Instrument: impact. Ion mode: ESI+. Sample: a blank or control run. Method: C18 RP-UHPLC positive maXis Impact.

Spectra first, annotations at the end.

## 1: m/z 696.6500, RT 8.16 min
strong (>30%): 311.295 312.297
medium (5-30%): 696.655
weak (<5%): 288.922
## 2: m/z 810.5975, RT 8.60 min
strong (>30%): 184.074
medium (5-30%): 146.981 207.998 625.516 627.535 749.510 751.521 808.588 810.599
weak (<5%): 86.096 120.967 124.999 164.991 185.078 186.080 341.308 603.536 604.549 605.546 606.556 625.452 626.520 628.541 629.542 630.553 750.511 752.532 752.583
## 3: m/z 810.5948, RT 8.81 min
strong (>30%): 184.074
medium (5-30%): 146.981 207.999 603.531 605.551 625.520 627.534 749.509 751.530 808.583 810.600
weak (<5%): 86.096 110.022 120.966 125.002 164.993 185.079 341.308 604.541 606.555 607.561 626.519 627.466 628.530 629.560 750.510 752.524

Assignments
1 (696.6500): The ion is C43H86NO5+. Confidence 0.91.
Ranked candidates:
2-hydroxyethyl-methyl-bis(2-octadecanoyloxyethyl)azanium, CCCCCCCCCCCCCCCCCC(=O)OCC[N+](C)(CCO)CCOC(=O)CCCCCCCCCCCCCCCCC as [M]+: 0.35
CCCCCCCCCCCCCCCCCC(=O)OCCN(CCCO)CCOC(=O)CCCCCCCCCCCCCCCCC as [M+H]+: 0.04
CCCCCCCCCCCCCCCCCC(=O)OCC[N+](C)(C)CC(O)COC(=O)CCCCCCCCCCCCCCCCC as [M]+: 0.03
other: 0.58
2 (810.5975): The ion is C44H86NNaO8P+. Likely class: Glycerophospholipids.
3 (810.5948): The ion is C44H86NNaO8P+. Likely class: Glycerophospholipids.
